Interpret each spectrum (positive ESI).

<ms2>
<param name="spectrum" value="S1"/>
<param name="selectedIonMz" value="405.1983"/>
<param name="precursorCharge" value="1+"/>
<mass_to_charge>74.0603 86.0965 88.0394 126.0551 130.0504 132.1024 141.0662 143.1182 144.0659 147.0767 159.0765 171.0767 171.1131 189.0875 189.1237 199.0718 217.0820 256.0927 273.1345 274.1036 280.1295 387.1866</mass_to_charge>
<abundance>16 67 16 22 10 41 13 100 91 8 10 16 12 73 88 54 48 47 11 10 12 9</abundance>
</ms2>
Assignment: C16H29N4O8+; most likely C16H28N4O8 as [M+H]+. No structure assigned. Likely class: Polypeptides. (p = 0.99). Elutes at 1.1 min.
Assigned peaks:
74.0603 = C3H8NO+
86.0965 = C5H12N+
88.0394 = C3H6NO2+
126.0551 = C6H8NO2+
130.0504 = C5H8NO3+
132.1024 = C6H14NO2+
141.0662 = C6H9N2O2+
143.1182 = C7H15N2O+
144.0659 = C6H10NO3+
147.0767 = C5H11N2O3+
159.0765 = C6H11N2O3+
171.0767 = C7H11N2O3+
171.1131 = C8H15N2O2+
189.0875 = C7H13N2O4+
189.1237 = C8H17N2O3+
199.0718 = C8H11N2O4+
217.0820 = C8H13N2O5+
256.0927 = C10H14N3O5+
274.1036 = C10H16N3O6+
280.1295 = C13H18N3O4+

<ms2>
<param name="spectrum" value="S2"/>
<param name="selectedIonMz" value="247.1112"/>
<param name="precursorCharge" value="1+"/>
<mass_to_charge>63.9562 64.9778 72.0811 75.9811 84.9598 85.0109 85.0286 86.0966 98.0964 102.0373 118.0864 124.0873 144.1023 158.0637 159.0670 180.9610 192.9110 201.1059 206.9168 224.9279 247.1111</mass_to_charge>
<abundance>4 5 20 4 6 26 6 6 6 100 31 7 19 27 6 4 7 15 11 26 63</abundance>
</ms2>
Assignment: C10H19N2O3S+; most likely C10H18N2O3S as [M+H]+. No structure assigned. Likely class: Carboxylic acids and derivatives. (p = 0.99). Elutes at 1.5 min.
Candidates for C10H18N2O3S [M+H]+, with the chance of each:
0.04 CC1NC(C(=O)NC(C(=O)O)C(C)C)CS1 (in silico)
0.04 C=CSCC(N)C(=O)NC(C(=O)O)C(C)C (in silico)
0.03 CC(C)C(NC(=O)C1CC(S)CN1)C(=O)O
0.89 none of these
Assigned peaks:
72.0811 = C4H10N+
85.0109 = C4H5S+
85.0286 = C4H5O2+
86.0966 = C5H12N+
98.0964 = C6H12N+
102.0373 = C4H8NS+
118.0864 = C5H12NO2+
144.1023 = C7H14NO2+
158.0637 = C7H12NOS+
201.1059 = C9H17N2OS+
247.1111 = precursor

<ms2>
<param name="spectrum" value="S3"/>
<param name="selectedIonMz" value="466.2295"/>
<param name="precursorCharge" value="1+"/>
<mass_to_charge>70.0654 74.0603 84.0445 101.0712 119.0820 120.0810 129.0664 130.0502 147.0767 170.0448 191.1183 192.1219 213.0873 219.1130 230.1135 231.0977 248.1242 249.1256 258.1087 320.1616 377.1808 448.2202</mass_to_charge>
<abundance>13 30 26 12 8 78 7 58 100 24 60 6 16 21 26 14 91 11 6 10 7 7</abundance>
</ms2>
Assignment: C21H32N5O7+; most likely C21H31N5O7 as [M+H]+. No structure assigned. Likely class: Polypeptides. (p = 0.99). Elutes at 0.9 min.
Candidates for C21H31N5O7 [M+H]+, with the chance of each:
0.09 CC(N)C(=O)NC(Cc1ccccc1)C(=O)NC(C(=O)NC(CCC(N)=O)C(=O)O)C(C)O (in silico)
0.05 CC(NC(=O)C(N)Cc1ccccc1)C(=O)NC(C(=O)NC(CCC(N)=O)C(=O)O)C(C)O (in silico)
0.86 none of these
Assigned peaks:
70.0654 = C4H8N+
74.0603 = C3H8NO+
84.0445 = C4H6NO+
101.0712 = C4H9N2O+
119.0820 = C4H11N2O2+
120.0810 = C8H10N+
129.0664 = C5H9N2O2+
130.0502 = C5H8NO3+
147.0767 = C5H11N2O3+
170.0448 = C7H8NO4+
191.1183 = C11H15N2O+
213.0873 = C9H13N2O4+
219.1130 = C12H15N2O2+
230.1135 = C9H16N3O4+
231.0977 = C9H15N2O5+
248.1242 = C9H18N3O5+
258.1087 = C10H16N3O5+
320.1616 = C16H22N3O4+
448.2202 = C21H30N5O6+

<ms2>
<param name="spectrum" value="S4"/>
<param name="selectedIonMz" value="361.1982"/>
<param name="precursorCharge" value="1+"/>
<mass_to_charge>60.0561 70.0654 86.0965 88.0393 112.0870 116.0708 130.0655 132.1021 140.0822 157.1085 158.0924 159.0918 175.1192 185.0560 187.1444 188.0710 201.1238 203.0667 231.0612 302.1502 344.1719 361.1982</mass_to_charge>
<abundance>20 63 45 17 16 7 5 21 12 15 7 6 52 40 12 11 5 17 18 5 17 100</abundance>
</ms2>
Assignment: C17H25N6O3+; most likely C17H24N6O3 as [M+H]+. No structure assigned. Likely class: Carboxylic acids and derivatives. (p = 0.97). Elutes at 0.8 min.
Candidates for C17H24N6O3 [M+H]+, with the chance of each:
0.24 N=C(N)NCCCC(N)C(=O)NC(Cc1c[nH]c2ccccc12)C(=O)O
0.76 none of these
Assigned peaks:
70.0654 = C4H8N+
86.0965 = C5H12N+
88.0393 = C3H6NO2+
112.0870 = C5H10N3+
116.0708 = C5H10NO2+
130.0655 = C9H8N+
132.1021 = C6H14NO2+
140.0822 = C6H10N3O+
157.1085 = C6H13N4O+
158.0924 = C6H12N3O2+
159.0918 = C10H11N2+
175.1192 = C6H15N4O2+
187.1444 = C9H19N2O2+
188.0710 = C11H10NO2+
201.1238 = C9H17N2O3+
302.1502 = C16H20N3O3+
344.1719 = C17H22N5O3+
361.1982 = precursor

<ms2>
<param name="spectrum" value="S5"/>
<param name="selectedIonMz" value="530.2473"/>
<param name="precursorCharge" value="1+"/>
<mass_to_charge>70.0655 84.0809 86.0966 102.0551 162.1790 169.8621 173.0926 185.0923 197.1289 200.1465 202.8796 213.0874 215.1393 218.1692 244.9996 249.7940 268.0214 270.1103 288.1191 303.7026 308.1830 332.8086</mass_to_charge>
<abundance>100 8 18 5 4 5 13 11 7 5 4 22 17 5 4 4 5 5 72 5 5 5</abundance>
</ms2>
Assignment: C22H36N5O10+; most likely C22H35N5O10 as [M+H]+. No structure assigned. Likely class: Polypeptides. (p = 0.96). Elutes at 1.6 min.
Assigned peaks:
70.0655 = C4H8N+
84.0809 = C5H10N+
86.0966 = C5H12N+
102.0551 = C4H8NO2+
173.0926 = C7H13N2O3+
185.0923 = C8H13N2O3+
197.1289 = C10H17N2O2+
213.0874 = C9H13N2O4+
215.1393 = C10H19N2O3+
288.1191 = C11H18N3O6+
308.1830 = C12H26N3O6+

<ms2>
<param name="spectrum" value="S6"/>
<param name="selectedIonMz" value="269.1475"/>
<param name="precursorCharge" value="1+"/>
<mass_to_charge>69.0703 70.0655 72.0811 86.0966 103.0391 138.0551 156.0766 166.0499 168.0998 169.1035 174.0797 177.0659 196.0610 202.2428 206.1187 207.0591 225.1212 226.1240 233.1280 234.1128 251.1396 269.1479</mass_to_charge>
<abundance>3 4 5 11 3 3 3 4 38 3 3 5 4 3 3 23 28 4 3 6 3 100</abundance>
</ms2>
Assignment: C11H22N2NaO4+; most likely C11H22N2O4 as [M+Na]+. No structure assigned. Another ion of the same compound would help confirm this. (p = 0.92). Elutes at 2.2 min.
Assigned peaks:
69.0703 = C5H9+
70.0655 = C4H8N+
72.0811 = C4H10N+
86.0966 = C5H12N+
103.0391 = C4H7O3+
138.0551 = C7H8NO2+
168.0998 = C7H15NNaO2+
225.1212 = C9H18N2NaO3+
269.1479 = precursor

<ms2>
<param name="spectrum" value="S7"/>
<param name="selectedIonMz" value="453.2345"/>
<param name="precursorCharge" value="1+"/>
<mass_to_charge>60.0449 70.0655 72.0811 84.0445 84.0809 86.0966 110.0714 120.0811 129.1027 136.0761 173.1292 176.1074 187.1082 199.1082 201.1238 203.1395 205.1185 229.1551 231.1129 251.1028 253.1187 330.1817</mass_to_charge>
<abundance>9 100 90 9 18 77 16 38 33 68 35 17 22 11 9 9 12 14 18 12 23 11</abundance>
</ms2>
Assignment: Composition C21H33N4O7+; not identified further. Another ion of the same compound would help confirm this. (p = 0.90). Elutes at 2.2 min.
Assigned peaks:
60.0449 = C2H6NO+
70.0655 = C4H8N+
72.0811 = C4H10N+
84.0445 = C4H6NO+
84.0809 = C5H10N+
86.0966 = C5H12N+
110.0714 = C5H8N3+
120.0811 = C8H10N+
129.1027 = C6H13N2O+
136.0761 = C8H10NO+
173.1292 = C8H17N2O2+
176.1074 = C11H14NO+
187.1082 = C8H15N2O3+
199.1082 = C9H15N2O3+
201.1238 = C9H17N2O3+
203.1395 = C9H19N2O3+
205.1185 = C8H17N2O4+
229.1551 = C11H21N2O3+
231.1129 = C13H15N2O2+
251.1028 = C12H15N2O4+
253.1187 = C12H17N2O4+
330.1817 = C18H24N3O3+

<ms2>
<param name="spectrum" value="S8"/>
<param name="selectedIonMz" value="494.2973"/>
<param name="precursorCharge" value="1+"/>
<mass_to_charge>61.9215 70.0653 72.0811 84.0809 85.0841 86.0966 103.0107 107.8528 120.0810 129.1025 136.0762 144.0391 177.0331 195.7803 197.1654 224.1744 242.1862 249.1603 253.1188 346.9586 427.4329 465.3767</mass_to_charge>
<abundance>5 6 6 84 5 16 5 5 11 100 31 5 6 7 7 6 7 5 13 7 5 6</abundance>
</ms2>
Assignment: C24H40N5O6+; most likely C24H39N5O6 as [M+H]+. No structure assigned. Likely class: Polypeptides. (p = 0.97). Elutes at 1.1 min.
Assigned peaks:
70.0653 = C4H8N+
72.0811 = C4H10N+
84.0809 = C5H10N+
86.0966 = C5H12N+
120.0810 = C8H10N+
129.1025 = C6H13N2O+
136.0762 = C8H10NO+
197.1654 = C11H21N2O+
242.1862 = C12H24N3O2+
249.1603 = C14H21N2O2+
253.1188 = C12H17N2O4+

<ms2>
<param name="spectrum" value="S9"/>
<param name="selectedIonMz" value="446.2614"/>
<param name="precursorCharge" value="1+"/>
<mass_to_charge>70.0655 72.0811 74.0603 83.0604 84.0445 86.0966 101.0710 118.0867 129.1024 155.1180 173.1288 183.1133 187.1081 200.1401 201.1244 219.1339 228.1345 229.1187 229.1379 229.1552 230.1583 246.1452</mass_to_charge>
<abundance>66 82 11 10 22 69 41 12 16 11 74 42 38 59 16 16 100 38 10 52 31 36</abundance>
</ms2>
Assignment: C19H36N5O7+; most likely C19H35N5O7 as [M+H]+. No structure assigned. (p = 0.93). Elutes at 1.9 min.
Assigned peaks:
70.0655 = C4H8N+
72.0811 = C4H10N+
74.0603 = C3H8NO+
83.0604 = C4H7N2+
84.0445 = C4H6NO+
86.0966 = C5H12N+
101.0710 = C4H9N2O+
118.0867 = C5H12NO2+
129.1024 = C6H13N2O+
155.1180 = C8H15N2O+
173.1288 = C8H17N2O2+
183.1133 = C9H15N2O2+
187.1081 = C8H15N2O3+
200.1401 = C9H18N3O2+
201.1244 = C9H17N2O3+
219.1339 = C9H19N2O4+
228.1345 = C10H18N3O3+
229.1187 = C10H17N2O4+
229.1552 = C11H21N2O3+
246.1452 = C10H20N3O4+

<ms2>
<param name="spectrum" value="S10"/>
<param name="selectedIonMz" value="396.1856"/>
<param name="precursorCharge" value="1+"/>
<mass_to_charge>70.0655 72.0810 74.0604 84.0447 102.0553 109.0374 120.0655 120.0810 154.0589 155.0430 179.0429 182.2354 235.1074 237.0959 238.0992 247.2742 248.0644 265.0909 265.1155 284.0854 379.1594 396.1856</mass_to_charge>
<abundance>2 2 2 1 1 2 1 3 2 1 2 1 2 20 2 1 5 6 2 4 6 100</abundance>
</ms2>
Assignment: C15H27N5NaO6+; most likely C15H27N5O6 as [M+Na]+. No structure assigned. (p = 0.98). Elutes at 0.9 min.
Assigned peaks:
70.0655 = C4H8N+
72.0810 = C4H10N+
74.0604 = C3H8NO+
84.0447 = C4H6NO+
102.0553 = C4H8NO2+
109.0374 = C3H6N2NaO+
120.0655 = C4H10NO3+
120.0810 = C8H10N+
154.0589 = C4H9N3NaO2+
155.0430 = C4H8N2NaO3+
179.0429 = C6H8N2NaO3+
235.1074 = C12H15N2O3+
237.0959 = C8H14N4NaO3+
248.0644 = C9H11N3NaO4+
265.0909 = C9H14N4NaO4+
284.0854 = C9H15N3NaO6+
379.1594 = C15H24N4NaO6+
396.1856 = precursor

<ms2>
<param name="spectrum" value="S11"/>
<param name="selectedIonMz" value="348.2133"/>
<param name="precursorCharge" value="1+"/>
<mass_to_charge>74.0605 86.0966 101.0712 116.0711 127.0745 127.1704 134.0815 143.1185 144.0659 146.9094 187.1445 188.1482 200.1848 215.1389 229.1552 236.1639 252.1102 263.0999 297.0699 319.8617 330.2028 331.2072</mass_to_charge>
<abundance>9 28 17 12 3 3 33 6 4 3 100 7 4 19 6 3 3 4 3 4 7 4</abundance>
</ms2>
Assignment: C15H30N3O6+; most likely C15H29N3O6 as [M+H]+. No structure assigned. (p = 0.99). Elutes at 1.8 min.
Assigned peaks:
74.0605 = C3H8NO+
86.0966 = C5H12N+
101.0712 = C4H9N2O+
116.0711 = C5H10NO2+
134.0815 = C5H12NO3+
143.1185 = C7H15N2O+
187.1445 = C9H19N2O2+
215.1389 = C10H19N2O3+
229.1552 = C11H21N2O3+
330.2028 = C15H28N3O5+

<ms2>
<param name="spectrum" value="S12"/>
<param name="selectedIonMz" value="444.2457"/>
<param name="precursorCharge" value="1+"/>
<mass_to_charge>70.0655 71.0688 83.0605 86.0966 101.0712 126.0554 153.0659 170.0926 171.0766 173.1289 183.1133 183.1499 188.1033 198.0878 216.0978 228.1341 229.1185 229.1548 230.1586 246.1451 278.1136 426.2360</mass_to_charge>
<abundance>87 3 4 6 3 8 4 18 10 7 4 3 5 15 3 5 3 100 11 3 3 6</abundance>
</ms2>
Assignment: C19H34N5O7+; most likely C19H33N5O7 as [M+H]+. No structure assigned. Likely class: Polypeptides. (p = 0.97). Elutes at 1.9 min.
Assigned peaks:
70.0655 = C4H8N+
83.0605 = C4H7N2+
86.0966 = C5H12N+
126.0554 = C6H8NO2+
170.0926 = C7H12N3O2+
171.0766 = C7H11N2O3+
173.1289 = C8H17N2O2+
188.1033 = C7H14N3O3+
198.0878 = C8H12N3O3+
228.1341 = C10H18N3O3+
229.1548 = C11H21N2O3+
426.2360 = C19H32N5O6+

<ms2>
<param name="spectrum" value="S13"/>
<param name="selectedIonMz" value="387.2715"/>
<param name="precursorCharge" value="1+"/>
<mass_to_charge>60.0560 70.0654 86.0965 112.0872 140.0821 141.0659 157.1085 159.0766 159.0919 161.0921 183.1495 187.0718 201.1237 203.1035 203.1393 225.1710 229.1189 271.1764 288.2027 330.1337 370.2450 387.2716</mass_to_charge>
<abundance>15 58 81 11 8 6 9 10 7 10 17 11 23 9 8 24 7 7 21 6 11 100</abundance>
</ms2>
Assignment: C17H35N6O4+; most likely C17H34N6O4 as [M+H]+. No structure assigned. (p = 0.94). Elutes at 0.9 min.
Assigned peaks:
70.0654 = C4H8N+
86.0965 = C5H12N+
112.0872 = C5H10N3+
140.0821 = C6H10N3O+
141.0659 = C6H9N2O2+
157.1085 = C6H13N4O+
159.0766 = C6H11N2O3+
159.0919 = C10H11N2+
161.0921 = C6H13N2O3+
183.1495 = C10H19N2O+
187.0718 = C7H11N2O4+
201.1237 = C9H17N2O3+
203.1393 = C9H19N2O3+
225.1710 = C11H21N4O+
229.1189 = C10H17N2O4+
271.1764 = C12H23N4O3+
288.2027 = C12H26N5O3+
370.2450 = C17H32N5O4+
387.2716 = precursor

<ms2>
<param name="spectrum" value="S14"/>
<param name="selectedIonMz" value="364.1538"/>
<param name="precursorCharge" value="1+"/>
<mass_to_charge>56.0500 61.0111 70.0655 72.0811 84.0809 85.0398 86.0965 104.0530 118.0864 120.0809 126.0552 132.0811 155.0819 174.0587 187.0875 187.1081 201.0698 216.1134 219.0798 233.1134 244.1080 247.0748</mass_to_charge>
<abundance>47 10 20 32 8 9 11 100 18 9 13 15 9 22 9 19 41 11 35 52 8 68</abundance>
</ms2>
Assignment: C14H26N3O6S+; most likely C14H25N3O6S as [M+H]+. No structure assigned. (p = 0.98). Elutes at 1.9 min.
Candidates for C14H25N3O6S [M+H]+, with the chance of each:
0.49 Met-Asp-Val, CSCCC(N)C(=O)NC(CC(=O)O)C(=O)NC(C(=O)O)C(C)C
0.51 none of these
Assigned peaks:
56.0500 = C3H6N+
61.0111 = C2H5S+
70.0655 = C4H8N+
72.0811 = C4H10N+
84.0809 = C5H10N+
85.0398 = C3H5N2O+
86.0965 = C5H12N+
104.0530 = C4H10NS+
118.0864 = C5H12NO2+
120.0809 = C8H10N+
126.0552 = C6H8NO2+
132.0811 = C9H10N+
155.0819 = C7H11N2O2+
174.0587 = C7H12NO2S+
187.0875 = C11H11N2O+
187.1081 = C8H15N2O3+
201.0698 = C8H13N2O2S+
216.1134 = C12H14N3O+
219.0798 = C8H15N2O3S+
233.1134 = C9H17N2O5+
244.1080 = C13H14N3O2+
247.0748 = C9H15N2O4S+

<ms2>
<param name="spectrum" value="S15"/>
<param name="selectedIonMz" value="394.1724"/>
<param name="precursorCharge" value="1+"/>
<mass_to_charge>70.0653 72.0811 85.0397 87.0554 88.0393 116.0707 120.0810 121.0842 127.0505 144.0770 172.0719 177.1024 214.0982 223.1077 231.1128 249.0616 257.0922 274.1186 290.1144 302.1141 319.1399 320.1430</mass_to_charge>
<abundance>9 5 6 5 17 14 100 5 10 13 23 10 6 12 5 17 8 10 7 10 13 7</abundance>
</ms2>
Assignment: C17H24N5O6+; most likely C17H23N5O6 as [M+H]+. No structure assigned. (p = 1.00). Elutes at 1.1 min.
Candidates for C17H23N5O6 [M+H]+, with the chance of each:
0.14 NC(=O)CC(N)C(=O)NCC(=O)NC(Cc1ccccc1)C(=O)NCC(=O)O (in silico)
0.06 NCC(=O)NC(CC(N)=O)C(=O)NC(Cc1ccccc1)C(=O)NCC(=O)O (in silico)
0.80 none of these
Assigned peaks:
70.0653 = C4H8N+
72.0811 = C4H10N+
85.0397 = C3H5N2O+
87.0554 = C3H7N2O+
88.0393 = C3H6NO2+
116.0707 = C5H10NO2+
120.0810 = C8H10N+
127.0505 = C5H7N2O2+
144.0770 = C5H10N3O2+
172.0719 = C6H10N3O3+
177.1024 = C10H13N2O+
214.0982 = C12H12N3O+
223.1077 = C11H15N2O3+
231.1128 = C13H15N2O2+
249.0616 = C10H9N4O4+
257.0922 = C14H13N2O3+
274.1186 = C14H16N3O3+
290.1144 = C14H16N3O4+
302.1141 = C15H16N3O4+
319.1399 = C15H19N4O4+

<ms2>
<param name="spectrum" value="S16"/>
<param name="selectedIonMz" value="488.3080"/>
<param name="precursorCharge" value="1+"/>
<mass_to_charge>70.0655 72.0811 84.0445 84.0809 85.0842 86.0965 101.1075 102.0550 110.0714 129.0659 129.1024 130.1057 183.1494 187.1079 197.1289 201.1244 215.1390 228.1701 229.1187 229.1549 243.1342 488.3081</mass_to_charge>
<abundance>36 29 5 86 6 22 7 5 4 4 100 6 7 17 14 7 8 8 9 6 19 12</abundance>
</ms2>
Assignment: C22H42N5O7+; most likely C22H41N5O7 as [M+H]+. No structure assigned. (p = 0.96). Elutes at 2.0 min.
Assigned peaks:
70.0655 = C4H8N+
72.0811 = C4H10N+
84.0445 = C4H6NO+
84.0809 = C5H10N+
86.0965 = C5H12N+
101.1075 = C5H13N2+
102.0550 = C4H8NO2+
129.0659 = C5H9N2O2+
129.1024 = C6H13N2O+
183.1494 = C10H19N2O+
187.1079 = C8H15N2O3+
197.1289 = C10H17N2O2+
201.1244 = C9H17N2O3+
215.1390 = C10H19N2O3+
228.1701 = C11H22N3O2+
229.1187 = C10H17N2O4+
229.1549 = C11H21N2O3+
243.1342 = C11H19N2O4+
488.3081 = precursor

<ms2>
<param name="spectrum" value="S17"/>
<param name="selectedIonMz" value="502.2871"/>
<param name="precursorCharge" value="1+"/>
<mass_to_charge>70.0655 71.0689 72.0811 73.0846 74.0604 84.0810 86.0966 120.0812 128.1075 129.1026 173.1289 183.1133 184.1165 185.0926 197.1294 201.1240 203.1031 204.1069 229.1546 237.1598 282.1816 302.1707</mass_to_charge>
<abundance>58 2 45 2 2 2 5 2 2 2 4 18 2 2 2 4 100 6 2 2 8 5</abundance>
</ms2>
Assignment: C22H40N5O8+; most likely C22H39N5O8 as [M+H]+. No structure assigned. Likely class: Polypeptides. (p = 0.98). Elutes at 2.1 min.
Assigned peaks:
70.0655 = C4H8N+
72.0811 = C4H10N+
86.0966 = C5H12N+
173.1289 = C8H17N2O2+
183.1133 = C9H15N2O2+
203.1031 = C8H15N2O4+
282.1816 = C14H24N3O3+
302.1707 = C13H24N3O5+

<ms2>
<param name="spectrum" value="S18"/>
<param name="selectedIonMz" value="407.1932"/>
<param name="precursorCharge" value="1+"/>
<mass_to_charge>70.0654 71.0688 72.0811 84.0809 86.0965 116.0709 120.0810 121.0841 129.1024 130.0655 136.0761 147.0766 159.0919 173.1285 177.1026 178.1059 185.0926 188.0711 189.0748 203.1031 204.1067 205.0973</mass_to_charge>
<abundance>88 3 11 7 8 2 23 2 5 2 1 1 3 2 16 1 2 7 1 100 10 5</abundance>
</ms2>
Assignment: C19H27N4O6+; most likely C19H26N4O6 as [M+H]+. No structure assigned. Likely class: Polypeptides. (p = 0.98). Elutes at 2.2 min.
Candidates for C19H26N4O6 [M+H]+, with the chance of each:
0.22 NCC(=O)NC(Cc1ccccc1)C(=O)N1CCCC1C(=O)NC(CO)C(=O)O (in silico)
0.78 none of these
Assigned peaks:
70.0654 = C4H8N+
72.0811 = C4H10N+
84.0809 = C5H10N+
86.0965 = C5H12N+
120.0810 = C8H10N+
129.1024 = C6H13N2O+
177.1026 = C10H13N2O+
188.0711 = C11H10NO2+
203.1031 = C8H15N2O4+
205.0973 = C11H13N2O2+

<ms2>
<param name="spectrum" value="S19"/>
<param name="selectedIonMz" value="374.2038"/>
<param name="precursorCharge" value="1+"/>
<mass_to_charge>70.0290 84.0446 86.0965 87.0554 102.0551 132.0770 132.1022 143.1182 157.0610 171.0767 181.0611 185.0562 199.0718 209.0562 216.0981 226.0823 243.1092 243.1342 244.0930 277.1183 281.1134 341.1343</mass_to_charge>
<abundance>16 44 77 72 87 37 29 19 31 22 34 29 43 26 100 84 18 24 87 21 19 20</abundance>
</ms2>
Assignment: C15H28N5O6+; most likely C15H27N5O6 as [M+H]+. No structure assigned. Likely class: Polypeptides. (p = 0.98). Elutes at 0.9 min.
Assigned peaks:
70.0290 = C3H4NO+
84.0446 = C4H6NO+
86.0965 = C5H12N+
87.0554 = C3H7N2O+
102.0551 = C4H8NO2+
132.0770 = C4H10N3O2+
132.1022 = C6H14NO2+
143.1182 = C7H15N2O+
157.0610 = C6H9N2O3+
171.0767 = C7H11N2O3+
181.0611 = C8H9N2O3+
185.0562 = C7H9N2O4+
199.0718 = C8H11N2O4+
216.0981 = C8H14N3O4+
226.0823 = C9H12N3O4+
243.1092 = C9H15N4O4+
243.1342 = C11H19N2O4+
244.0930 = C9H14N3O5+
277.1183 = C14H17N2O4+
281.1134 = C13H17N2O5+

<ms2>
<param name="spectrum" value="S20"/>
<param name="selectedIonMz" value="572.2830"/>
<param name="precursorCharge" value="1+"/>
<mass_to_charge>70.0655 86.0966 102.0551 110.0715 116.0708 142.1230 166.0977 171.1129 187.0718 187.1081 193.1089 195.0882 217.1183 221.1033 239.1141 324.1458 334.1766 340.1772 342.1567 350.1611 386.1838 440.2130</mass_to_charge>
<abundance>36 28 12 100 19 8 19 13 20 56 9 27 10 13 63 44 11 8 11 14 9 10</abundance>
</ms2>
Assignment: C27H38N7O7+; most likely C27H37N7O7 as [M+H]+. No structure assigned. (p = 0.96). Elutes at 1.9 min.
Candidates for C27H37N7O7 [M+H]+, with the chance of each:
0.21 CC(NC(=O)C1CCCN1C(=O)C(Cc1ccccc1)NC(=O)C(NC(=O)C(N)Cc1cnc[nH]1)C(C)O)C(=O)O (in silico)
0.79 none of these
Assigned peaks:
70.0655 = C4H8N+
86.0966 = C5H12N+
102.0551 = C4H8NO2+
110.0715 = C5H8N3+
116.0708 = C5H10NO2+
142.1230 = C8H16NO+
166.0977 = C8H12N3O+
171.1129 = C8H15N2O2+
187.0718 = C7H11N2O4+
187.1081 = C8H15N2O3+
193.1089 = C9H13N4O+
195.0882 = C8H11N4O2+
217.1183 = C9H17N2O4+
221.1033 = C10H13N4O2+
239.1141 = C10H15N4O3+
334.1766 = C17H24N3O4+
342.1567 = C17H20N5O3+
386.1838 = C19H24N5O4+

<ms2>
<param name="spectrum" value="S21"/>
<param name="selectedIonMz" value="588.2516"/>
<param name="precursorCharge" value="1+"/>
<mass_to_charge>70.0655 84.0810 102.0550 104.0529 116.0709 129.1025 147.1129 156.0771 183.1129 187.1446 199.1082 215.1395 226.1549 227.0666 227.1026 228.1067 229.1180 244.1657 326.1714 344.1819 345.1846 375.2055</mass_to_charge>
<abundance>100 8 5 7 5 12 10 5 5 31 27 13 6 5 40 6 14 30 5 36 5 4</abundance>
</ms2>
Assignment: C24H38N5O12+; most likely C24H37N5O12 as [M+H]+. No structure assigned. Likely class: Polypeptides. (p = 0.94). Elutes at 1.7 min.
Candidates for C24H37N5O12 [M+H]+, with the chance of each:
0.17 CC(C)C(NC(=O)C(CCC(=O)O)NC(=O)C1CCCN1C(=O)C(CC(=O)O)NC(=O)C(N)CCC(=O)O)C(=O)O (in silico)
0.83 none of these
Assigned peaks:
70.0655 = C4H8N+
84.0810 = C5H10N+
102.0550 = C4H8NO2+
116.0709 = C5H10NO2+
129.1025 = C6H13N2O+
147.1129 = C6H15N2O2+
156.0771 = C6H10N3O2+
183.1129 = C9H15N2O2+
187.1446 = C9H19N2O2+
199.1082 = C9H15N2O3+
215.1395 = C10H19N2O3+
226.1549 = C11H20N3O2+
227.0666 = C9H11N2O5+
227.1026 = C10H15N2O4+
229.1180 = C10H17N2O4+
244.1657 = C11H22N3O3+
326.1714 = C15H24N3O5+
344.1819 = C15H26N3O6+

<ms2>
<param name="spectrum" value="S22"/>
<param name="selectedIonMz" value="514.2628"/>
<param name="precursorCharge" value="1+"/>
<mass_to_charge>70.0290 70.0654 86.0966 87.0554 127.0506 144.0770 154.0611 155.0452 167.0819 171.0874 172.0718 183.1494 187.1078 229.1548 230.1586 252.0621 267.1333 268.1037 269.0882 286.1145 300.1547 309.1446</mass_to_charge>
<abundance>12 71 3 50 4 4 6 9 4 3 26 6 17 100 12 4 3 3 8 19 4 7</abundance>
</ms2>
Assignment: C21H36N7O8+; most likely C21H35N7O8 as [M+H]+. No structure assigned. (p = 0.94). Elutes at 1.7 min.
Assigned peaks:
70.0290 = C3H4NO+
70.0654 = C4H8N+
87.0554 = C3H7N2O+
144.0770 = C5H10N3O2+
154.0611 = C6H8N3O2+
155.0452 = C6H7N2O3+
172.0718 = C6H10N3O3+
183.1494 = C10H19N2O+
187.1078 = C8H15N2O3+
229.1548 = C11H21N2O3+
269.0882 = C10H13N4O5+
286.1145 = C10H16N5O5+
309.1446 = C15H21N2O5+

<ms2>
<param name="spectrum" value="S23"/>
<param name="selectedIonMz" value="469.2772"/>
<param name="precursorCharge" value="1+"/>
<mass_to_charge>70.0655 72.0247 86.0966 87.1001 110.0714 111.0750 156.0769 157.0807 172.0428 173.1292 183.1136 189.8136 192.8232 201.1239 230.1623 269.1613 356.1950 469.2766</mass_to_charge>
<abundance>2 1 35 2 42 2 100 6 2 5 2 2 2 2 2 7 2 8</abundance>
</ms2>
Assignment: C21H37N6O6+; most likely C21H36N6O6 as [M+H]+. No structure assigned. Likely class: Polypeptides. (p = 0.99). Elutes at 1.8 min.
Assigned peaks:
86.0966 = C5H12N+
110.0714 = C5H8N3+
156.0769 = C6H10N3O2+
173.1292 = C8H17N2O2+
269.1613 = C12H21N4O3+
469.2766 = precursor

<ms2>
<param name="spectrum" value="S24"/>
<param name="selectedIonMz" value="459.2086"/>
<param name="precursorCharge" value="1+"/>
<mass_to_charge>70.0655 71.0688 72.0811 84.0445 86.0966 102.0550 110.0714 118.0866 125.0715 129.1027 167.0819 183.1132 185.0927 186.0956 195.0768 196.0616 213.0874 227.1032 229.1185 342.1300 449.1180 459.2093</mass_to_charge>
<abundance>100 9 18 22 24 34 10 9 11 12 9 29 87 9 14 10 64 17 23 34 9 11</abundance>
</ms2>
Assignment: C19H31N4O9+; most likely C19H30N4O9 as [M+H]+. No structure assigned. Likely class: Polypeptides. (p = 0.98). Elutes at 1.2 min.
Candidates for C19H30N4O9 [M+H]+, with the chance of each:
0.15 CC(C)C(NC(=O)C(CCC(=O)O)NC(=O)C1CCCN1C(=O)C(N)CC(=O)O)C(=O)O (in silico)
0.85 none of these
Assigned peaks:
70.0655 = C4H8N+
72.0811 = C4H10N+
84.0445 = C4H6NO+
86.0966 = C5H12N+
102.0550 = C4H8NO2+
110.0714 = C5H8N3+
118.0866 = C5H12NO2+
125.0715 = C6H9N2O+
129.1027 = C6H13N2O+
167.0819 = C8H11N2O2+
183.1132 = C9H15N2O2+
185.0927 = C8H13N2O3+
195.0768 = C9H11N2O3+
196.0616 = C9H10NO4+
213.0874 = C9H13N2O4+
227.1032 = C10H15N2O4+
229.1185 = C10H17N2O4+
342.1300 = C14H20N3O7+
459.2093 = precursor

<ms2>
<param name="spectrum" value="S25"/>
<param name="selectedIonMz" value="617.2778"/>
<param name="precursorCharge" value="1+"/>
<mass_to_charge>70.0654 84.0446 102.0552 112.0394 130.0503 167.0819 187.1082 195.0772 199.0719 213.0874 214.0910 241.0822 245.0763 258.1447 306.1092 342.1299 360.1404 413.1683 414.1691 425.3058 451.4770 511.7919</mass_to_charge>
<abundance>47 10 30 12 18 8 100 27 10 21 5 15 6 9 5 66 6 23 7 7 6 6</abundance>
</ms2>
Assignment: C25H41N6O12+; most likely C25H40N6O12 as [M+H]+. No structure assigned. Likely class: Polypeptides. (p = 0.93). Elutes at 1.0 min.
Candidates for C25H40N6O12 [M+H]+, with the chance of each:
0.12 CC(=O)NC(CO)C(=O)NC(CCC(=O)O)C(=O)NC(C(=O)NC(C)C(=O)N1CCCC1C(=O)NC(C)C(=O)O)C(C)O (in silico)
0.88 none of these
Assigned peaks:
70.0654 = C4H8N+
84.0446 = C4H6NO+
102.0552 = C4H8NO2+
112.0394 = C5H6NO2+
130.0503 = C5H8NO3+
167.0819 = C8H11N2O2+
187.1082 = C8H15N2O3+
195.0772 = C9H11N2O3+
199.0719 = C8H11N2O4+
213.0874 = C9H13N2O4+
241.0822 = C10H13N2O5+
258.1447 = C11H20N3O4+
306.1092 = C14H16N3O5+
342.1299 = C14H20N3O7+
360.1404 = C14H22N3O8+
413.1683 = C17H25N4O8+

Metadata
Organism: Homo sapiens
Instrument: Q Exactive
Preparation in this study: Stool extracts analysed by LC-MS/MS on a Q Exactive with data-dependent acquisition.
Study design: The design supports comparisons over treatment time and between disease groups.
Material: feces
Time: week 0
Clinical group: Crohn's disease
Data set: Untargeted Metabolomics Samples UCSD
Keywords: untargeted metabolomics, LCMS
